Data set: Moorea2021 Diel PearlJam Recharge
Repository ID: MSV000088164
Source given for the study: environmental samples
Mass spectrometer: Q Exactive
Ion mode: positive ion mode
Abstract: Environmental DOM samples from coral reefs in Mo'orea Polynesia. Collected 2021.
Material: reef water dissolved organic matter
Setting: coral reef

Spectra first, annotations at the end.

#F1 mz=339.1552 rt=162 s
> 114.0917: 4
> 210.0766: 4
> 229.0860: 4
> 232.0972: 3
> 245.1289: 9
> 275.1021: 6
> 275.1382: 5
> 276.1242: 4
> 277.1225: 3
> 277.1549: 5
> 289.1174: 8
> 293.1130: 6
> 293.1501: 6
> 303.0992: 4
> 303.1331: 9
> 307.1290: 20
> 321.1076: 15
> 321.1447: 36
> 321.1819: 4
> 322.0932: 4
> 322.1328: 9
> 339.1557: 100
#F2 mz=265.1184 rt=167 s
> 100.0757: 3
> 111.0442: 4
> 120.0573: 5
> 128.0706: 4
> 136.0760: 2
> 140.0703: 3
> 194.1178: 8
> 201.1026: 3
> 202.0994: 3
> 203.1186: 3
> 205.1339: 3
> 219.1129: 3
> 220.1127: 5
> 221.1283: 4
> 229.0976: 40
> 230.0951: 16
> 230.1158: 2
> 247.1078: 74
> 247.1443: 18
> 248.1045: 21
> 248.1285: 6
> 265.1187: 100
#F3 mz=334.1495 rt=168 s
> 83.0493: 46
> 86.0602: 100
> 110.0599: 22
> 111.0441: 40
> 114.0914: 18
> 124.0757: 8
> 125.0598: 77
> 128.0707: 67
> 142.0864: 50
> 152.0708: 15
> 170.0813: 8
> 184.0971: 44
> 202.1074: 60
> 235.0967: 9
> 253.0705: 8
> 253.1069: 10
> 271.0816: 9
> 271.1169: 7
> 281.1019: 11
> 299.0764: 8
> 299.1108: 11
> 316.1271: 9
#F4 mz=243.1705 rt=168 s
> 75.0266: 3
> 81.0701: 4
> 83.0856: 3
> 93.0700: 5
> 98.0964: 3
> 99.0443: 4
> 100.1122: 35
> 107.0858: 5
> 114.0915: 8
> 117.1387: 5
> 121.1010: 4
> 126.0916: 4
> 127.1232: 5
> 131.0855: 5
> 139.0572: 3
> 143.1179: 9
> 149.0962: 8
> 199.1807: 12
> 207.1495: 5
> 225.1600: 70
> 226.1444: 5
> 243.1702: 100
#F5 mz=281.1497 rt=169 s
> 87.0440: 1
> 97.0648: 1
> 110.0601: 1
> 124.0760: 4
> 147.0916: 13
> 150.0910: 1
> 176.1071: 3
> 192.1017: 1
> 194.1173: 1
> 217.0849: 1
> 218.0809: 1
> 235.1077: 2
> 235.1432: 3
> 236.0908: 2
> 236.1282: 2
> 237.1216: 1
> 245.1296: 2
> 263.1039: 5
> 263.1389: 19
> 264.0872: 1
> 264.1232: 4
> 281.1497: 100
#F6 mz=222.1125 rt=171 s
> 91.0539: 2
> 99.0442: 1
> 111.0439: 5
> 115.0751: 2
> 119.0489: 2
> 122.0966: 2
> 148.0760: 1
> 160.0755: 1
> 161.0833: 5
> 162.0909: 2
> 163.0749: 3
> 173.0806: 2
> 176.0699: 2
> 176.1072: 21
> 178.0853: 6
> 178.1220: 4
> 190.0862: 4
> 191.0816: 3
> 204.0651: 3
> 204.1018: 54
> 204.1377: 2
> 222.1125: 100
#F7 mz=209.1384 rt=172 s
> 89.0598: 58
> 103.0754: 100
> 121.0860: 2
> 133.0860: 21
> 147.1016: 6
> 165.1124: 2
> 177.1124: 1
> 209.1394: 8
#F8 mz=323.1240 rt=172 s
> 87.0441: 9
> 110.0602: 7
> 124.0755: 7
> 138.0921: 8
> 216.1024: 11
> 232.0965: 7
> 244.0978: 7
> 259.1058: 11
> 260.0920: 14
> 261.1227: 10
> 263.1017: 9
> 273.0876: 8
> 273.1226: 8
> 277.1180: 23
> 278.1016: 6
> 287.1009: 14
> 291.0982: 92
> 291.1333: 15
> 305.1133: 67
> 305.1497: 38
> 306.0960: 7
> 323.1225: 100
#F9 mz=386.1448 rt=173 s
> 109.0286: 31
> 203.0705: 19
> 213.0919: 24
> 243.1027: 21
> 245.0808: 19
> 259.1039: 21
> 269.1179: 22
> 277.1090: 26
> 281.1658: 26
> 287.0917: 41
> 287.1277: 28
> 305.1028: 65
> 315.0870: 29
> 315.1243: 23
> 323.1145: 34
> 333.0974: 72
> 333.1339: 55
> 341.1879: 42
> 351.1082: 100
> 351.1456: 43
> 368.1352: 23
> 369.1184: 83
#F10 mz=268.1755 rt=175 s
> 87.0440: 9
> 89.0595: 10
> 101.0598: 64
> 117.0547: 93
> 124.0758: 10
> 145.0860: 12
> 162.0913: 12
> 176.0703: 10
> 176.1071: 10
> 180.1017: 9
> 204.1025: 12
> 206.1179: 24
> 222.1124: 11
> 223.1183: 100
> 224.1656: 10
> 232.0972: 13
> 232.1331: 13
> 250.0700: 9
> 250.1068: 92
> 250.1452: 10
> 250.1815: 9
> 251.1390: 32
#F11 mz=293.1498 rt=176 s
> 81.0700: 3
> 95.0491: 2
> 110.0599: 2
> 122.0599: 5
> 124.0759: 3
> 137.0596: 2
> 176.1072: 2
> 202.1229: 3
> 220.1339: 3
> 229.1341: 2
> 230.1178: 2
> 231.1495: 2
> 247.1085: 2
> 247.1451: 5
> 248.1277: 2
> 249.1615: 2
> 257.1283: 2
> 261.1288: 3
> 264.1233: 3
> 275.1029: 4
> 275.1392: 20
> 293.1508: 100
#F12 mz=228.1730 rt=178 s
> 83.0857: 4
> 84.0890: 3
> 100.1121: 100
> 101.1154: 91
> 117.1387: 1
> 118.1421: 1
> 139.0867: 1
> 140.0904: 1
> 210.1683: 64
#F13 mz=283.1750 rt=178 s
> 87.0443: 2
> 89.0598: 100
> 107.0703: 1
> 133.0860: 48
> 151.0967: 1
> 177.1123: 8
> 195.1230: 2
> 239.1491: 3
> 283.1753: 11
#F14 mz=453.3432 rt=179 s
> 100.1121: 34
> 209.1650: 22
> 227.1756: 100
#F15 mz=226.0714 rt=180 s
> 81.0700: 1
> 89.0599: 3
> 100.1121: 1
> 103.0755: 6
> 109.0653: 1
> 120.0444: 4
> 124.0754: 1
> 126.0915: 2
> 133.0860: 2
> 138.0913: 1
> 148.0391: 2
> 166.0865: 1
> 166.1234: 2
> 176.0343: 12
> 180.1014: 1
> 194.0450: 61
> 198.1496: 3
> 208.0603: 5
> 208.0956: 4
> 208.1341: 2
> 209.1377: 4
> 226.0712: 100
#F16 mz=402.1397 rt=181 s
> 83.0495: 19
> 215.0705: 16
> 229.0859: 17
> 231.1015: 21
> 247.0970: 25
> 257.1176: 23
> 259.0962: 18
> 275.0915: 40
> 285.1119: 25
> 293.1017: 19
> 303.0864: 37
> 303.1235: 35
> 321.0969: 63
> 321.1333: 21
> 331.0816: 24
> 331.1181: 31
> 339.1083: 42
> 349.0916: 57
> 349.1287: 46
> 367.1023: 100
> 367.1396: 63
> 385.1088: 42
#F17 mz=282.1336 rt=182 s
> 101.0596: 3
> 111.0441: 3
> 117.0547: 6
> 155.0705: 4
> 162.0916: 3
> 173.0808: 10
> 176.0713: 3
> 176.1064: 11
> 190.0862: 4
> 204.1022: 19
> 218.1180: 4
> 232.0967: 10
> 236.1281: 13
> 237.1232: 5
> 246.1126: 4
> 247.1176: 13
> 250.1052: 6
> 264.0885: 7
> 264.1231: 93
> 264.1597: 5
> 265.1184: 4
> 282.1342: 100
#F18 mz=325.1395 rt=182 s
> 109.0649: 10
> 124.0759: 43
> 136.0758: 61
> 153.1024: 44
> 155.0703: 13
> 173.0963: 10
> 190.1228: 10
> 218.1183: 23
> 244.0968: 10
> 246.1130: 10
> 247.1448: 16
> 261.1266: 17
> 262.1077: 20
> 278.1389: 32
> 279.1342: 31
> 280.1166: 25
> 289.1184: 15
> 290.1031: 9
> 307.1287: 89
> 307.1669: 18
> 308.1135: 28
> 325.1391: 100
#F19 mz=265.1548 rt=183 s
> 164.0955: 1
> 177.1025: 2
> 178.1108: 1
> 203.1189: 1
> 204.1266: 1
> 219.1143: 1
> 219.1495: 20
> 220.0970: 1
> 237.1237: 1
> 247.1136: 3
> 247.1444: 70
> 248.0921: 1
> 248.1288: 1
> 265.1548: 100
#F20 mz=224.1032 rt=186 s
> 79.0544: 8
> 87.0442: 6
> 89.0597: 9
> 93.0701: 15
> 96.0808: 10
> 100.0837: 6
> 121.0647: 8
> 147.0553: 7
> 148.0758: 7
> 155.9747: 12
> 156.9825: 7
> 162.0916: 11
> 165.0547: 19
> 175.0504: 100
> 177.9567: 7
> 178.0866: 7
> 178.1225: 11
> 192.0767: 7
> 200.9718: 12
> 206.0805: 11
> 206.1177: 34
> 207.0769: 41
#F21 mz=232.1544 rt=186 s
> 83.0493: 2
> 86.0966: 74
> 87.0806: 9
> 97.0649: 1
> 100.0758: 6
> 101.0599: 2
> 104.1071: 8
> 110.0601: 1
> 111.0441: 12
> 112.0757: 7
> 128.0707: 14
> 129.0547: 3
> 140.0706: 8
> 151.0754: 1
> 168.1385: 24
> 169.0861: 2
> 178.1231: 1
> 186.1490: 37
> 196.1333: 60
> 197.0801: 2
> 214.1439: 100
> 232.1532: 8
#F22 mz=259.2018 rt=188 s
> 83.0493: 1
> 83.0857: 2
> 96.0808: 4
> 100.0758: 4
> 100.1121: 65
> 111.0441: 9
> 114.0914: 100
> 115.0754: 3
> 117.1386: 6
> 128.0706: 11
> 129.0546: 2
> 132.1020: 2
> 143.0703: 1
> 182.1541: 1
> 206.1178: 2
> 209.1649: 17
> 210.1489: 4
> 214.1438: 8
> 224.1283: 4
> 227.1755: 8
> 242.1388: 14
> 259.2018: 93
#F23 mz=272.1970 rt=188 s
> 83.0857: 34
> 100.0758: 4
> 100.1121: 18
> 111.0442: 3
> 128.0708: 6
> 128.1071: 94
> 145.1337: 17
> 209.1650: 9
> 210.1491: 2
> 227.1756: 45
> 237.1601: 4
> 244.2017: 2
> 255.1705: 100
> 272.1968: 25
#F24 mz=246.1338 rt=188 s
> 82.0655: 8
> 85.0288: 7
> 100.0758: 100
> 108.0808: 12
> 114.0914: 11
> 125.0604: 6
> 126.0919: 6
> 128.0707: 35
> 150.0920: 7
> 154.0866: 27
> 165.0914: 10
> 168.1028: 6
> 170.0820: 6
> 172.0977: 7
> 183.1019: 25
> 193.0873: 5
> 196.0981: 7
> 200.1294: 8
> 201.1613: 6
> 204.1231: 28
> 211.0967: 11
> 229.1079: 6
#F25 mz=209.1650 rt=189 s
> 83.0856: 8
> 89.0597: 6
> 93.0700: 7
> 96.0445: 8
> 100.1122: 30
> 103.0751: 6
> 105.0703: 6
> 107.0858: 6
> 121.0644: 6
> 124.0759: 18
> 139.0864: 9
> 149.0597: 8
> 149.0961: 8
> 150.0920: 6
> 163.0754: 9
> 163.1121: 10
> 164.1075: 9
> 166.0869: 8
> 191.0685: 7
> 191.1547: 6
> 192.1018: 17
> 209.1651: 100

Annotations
F1 (339.1552): The ion is C16H23N2O6+. Confidence 0.94.
Ranked candidates for C16H22N2O6 [M+H]+: Pyriferine b, C=C1CCC(OC)C(=O)C1=C(O)C1(C)NC(=O)CCC(N)C(=O)O1: 0.13; none of these: 0.87
F2 (265.1184): Ion formula probably C13H17N2O4+. This ion alone may not settle the call. Confidence 0.74.
F3 (334.1495): The ion is C14H24NO8+. Confidence 0.91.
F4 (243.1705): Ion C12H23N2O3+, likely [M+H]+ of C12H22N2O3; structure open.
F5 (281.1497): The ion is C14H21N2O4+. Confidence 0.91.
F6 (222.1125): Ion C12H16NO3+, likely [M+H]+ of C12H15NO3; structure open.
F7 (209.1384): The ion is C9H21O5+. Class: Organooxygen compounds.
F8 (323.1240): The ion is C15H19N2O6+.
F9 (386.1448): The ion is C17H24NO9+.
F10 (268.1755): Ion C11H26NO6+, likely [M+NH4]+ of C11H22O6; structure open.
F11 (293.1498): The ion is C15H21N2O4+.
F12 (228.1730): No confident match or formula.
F13 (283.1750): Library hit: Hexaethylene glycol; C12H26O7; [M+H]+; OCCOCCOCCOCCOCCOCCO. (Organic oxygen compounds > Organooxygen compounds)
F14 (453.3432): The ion is C24H45N4O4+. Confidence 0.91.
F15 (226.0714): Ion C10H12NO5+, likely [M+H]+ of C10H11NO5; structure open.
F16 (402.1397): Ion C17H24NO10+, likely [M+NH4]+ of C17H20O10; structure open.
F17 (282.1336): Ion C14H20NO5+, likely [M+H]+ of C14H19NO5; structure open.
F18 (325.1395): The ion is C15H21N2O6+.
F19 (265.1548): Ion C14H21N2O3+, likely [M+H]+ of C14H20N2O3; structure open. Confidence 0.95.
F20 (224.1032): The ion is C10H14N3O3+. Confidence 1.00.
F21 (232.1544): The ion is C11H22NO4+.
F22 (259.2018): Ion C13H27N2O3+, likely [M+H]+ of C13H26N2O3; structure open. Class: Fatty Acyls. Confidence 0.98.
F23 (272.1970): The ion is C13H26N3O3+. Class: Carboxylic acids and derivatives.
F24 (246.1338): Ion C11H20NO5+, likely [M+H]+ of C11H19NO5; structure open. Confidence 0.85.
F25 (209.1650): The ion is C12H21N2O+.
